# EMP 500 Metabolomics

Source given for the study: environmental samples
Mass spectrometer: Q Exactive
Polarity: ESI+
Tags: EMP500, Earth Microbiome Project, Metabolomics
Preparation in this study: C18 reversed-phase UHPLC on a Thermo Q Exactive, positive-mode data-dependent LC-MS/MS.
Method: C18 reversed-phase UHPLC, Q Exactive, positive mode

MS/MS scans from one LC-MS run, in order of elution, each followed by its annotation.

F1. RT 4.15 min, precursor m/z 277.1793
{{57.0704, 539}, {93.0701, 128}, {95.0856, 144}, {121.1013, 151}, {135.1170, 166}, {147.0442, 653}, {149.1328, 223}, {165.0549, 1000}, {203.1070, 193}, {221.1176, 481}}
The ion is C17H25O3+. (p = 1.00).
Fragment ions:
57.0704 C4H9+
93.0701 C7H9+
95.0856 C7H11+
121.1013 C9H13+
135.1170 C10H15+
147.0442 C9H7O2+
149.1328 C11H17+
165.0549 C9H9O3+
203.1070 C13H15O2+ (loss of C4H10O)
221.1176 C13H17O3+ (loss of C4H8)

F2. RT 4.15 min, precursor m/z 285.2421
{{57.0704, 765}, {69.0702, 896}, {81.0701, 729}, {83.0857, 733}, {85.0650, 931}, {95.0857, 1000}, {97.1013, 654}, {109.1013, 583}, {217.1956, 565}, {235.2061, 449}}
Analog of Methyl 12-hydroxyoctadecanoate (CCCCCCC(O)CCCCCCCCCCC(=O)OC); mass difference -30.0470, -C2H6. Ion C17H33O3+, neutral C17H32O3. Treat the relationship as a lead only.
Fragment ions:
57.0704 C4H9+
69.0702 C5H9+
81.0701 C6H9+
83.0857 C6H11+
85.0650 C5H9O+
95.0857 C7H11+
97.1013 C7H13+
109.1013 C8H13+
217.1956 C16H25+ (loss of CH8O3)
235.2061 C16H27O+ (loss of CH6O2)

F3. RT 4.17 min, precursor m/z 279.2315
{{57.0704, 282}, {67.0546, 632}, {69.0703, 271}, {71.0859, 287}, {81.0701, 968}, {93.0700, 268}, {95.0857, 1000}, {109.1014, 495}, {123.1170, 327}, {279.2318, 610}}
The ion is C18H31O2+. (p = 1.00).
Fragment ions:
57.0704 C4H9+
67.0546 C5H7+
69.0703 C5H9+
71.0859 C5H11+
81.0701 C6H9+
93.0700 C7H9+
95.0857 C7H11+
109.1014 C8H13+
123.1170 C9H15+
279.2318 C18H31O2+ (precursor)

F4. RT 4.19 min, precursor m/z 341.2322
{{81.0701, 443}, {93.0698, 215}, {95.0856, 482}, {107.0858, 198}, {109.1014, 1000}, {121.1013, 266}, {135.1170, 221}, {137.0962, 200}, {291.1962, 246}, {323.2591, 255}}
The ion is C19H33O5+. Another ion of the same compound would help confirm this. (p = 0.97).
Fragment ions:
81.0701 C6H9+
93.0698 C7H9+
95.0856 C7H11+
107.0858 C8H11+
109.1014 C8H13+
121.1013 C9H13+
135.1170 C10H15+
137.0962 C9H13O+
291.1962 C18H27O3+ (loss of CH6O2)

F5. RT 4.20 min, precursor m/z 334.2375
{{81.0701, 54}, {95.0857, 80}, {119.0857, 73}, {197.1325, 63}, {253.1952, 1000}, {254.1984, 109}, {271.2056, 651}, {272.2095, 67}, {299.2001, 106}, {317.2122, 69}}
C20H32NO3+; most likely C20H28O3 as [M+NH4]+. No structure assigned. (p = 0.95).
Fragment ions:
81.0701 C6H9+
95.0857 C7H11+
119.0857 C9H11+
253.1952 C19H25+ (loss of CH7NO3)
271.2056 C19H27O+ (loss of CH5NO2)
299.2001 C20H27O2+ (loss of H2O + NH3)
317.2122 C20H29O3+ (loss of NH3)

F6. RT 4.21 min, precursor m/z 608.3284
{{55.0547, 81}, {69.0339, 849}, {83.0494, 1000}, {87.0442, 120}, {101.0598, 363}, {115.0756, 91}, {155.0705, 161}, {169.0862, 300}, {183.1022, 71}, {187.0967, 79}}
C28H50NO13+; most likely C28H46O13 as [M+NH4]+. No structure assigned. Likely class: Carboxylic acids and derivatives. (p = 0.98).
Fragment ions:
55.0547 C4H7+
69.0339 C4H5O+
83.0494 C5H7O+
87.0442 C4H7O2+
101.0598 C5H9O2+
115.0756 C6H11O2+
155.0705 C8H11O3+
169.0862 C9H13O3+
183.1022 C10H15O3+
187.0967 C9H15O4+

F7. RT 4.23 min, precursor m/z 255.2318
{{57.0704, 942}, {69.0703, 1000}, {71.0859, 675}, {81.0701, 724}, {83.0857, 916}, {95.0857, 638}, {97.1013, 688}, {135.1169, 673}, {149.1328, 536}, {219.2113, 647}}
The ion is C16H31O2+. Likely class: Fatty Acyls. (p = 1.00).
Fragment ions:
57.0704 C4H9+
69.0703 C5H9+
71.0859 C5H11+
81.0701 C6H9+
83.0857 C6H11+
95.0857 C7H11+
97.1013 C7H13+
135.1169 C10H15+
219.2113 C16H27+ (loss of 2 H2O)

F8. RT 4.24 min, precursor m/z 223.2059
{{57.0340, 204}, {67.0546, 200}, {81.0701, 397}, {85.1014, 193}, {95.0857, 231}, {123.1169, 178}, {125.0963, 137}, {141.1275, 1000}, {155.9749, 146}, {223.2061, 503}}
The ion is C15H27O+. (p = 1.00).
Fragment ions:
57.0340 C3H5O+
67.0546 C5H7+
81.0701 C6H9+
85.1014 C6H13+
95.0857 C7H11+
123.1169 C9H15+
125.0963 C8H13O+ (loss of C7H14)
141.1275 C9H17O+ (loss of C6H10)
223.2061 C15H27O+ (precursor)

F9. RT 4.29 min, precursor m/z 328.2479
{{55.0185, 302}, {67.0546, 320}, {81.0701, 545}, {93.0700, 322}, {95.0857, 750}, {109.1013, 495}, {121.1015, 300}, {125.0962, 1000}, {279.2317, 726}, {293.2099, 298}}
C18H34NO4+; most likely C18H30O4 as [M+NH4]+. No structure assigned. (p = 0.94).
Fragment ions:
55.0185 C3H3O+
67.0546 C5H7+
81.0701 C6H9+
93.0700 C7H9+
95.0857 C7H11+
109.1013 C8H13+
121.1015 C9H13+
125.0962 C8H13O+
293.2099 C18H29O3+ (loss of H2O + NH3)

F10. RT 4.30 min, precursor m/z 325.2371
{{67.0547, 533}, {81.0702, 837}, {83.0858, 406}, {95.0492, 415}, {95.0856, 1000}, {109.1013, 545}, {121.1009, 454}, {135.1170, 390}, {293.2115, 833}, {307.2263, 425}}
Level 3: related to FA 18:3;O, with +CH2O (+30.0106 Da). So [M+H]+ of C19H32O4. Treat the relationship as a lead only.
Fragment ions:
67.0547 C5H7+
81.0702 C6H9+
83.0858 C6H11+
95.0492 C6H7O+
95.0856 C7H11+
109.1013 C8H13+
121.1009 C9H13+
135.1170 C10H15+
307.2263 C19H31O3+ (loss of H2O)

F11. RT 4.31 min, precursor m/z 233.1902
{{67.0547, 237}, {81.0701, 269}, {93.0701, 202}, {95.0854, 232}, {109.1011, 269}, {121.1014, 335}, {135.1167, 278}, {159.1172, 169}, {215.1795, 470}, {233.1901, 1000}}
The ion is C16H25O+. (p = 1.00).
Fragment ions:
67.0547 C5H7+
81.0701 C6H9+
93.0701 C7H9+
95.0854 C7H11+
109.1011 C8H13+
121.1014 C9H13+
135.1167 C10H15+ (loss of C6H10O)
159.1172 C12H15+ (loss of C4H10O)
215.1795 C16H23+ (loss of H2O)
233.1901 C16H25O+ (precursor)

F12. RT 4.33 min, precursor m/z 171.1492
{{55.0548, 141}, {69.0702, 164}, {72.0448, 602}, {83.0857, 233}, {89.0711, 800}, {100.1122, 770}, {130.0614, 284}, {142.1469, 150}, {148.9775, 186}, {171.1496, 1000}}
C9H19N2O+; most likely C9H18N2O as [M+H]+. No structure assigned. (p = 0.90).
Fragment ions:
55.0548 C4H7+
69.0702 C5H9+
72.0448 C3H6NO+ (loss of C6H13N)
83.0857 C6H11+ (loss of C3H8N2O)
89.0711 C3H9N2O+ (loss of C6H10)
100.1122 C6H14N+ (loss of C3H5NO)
171.1496 C9H19N2O+ (precursor)
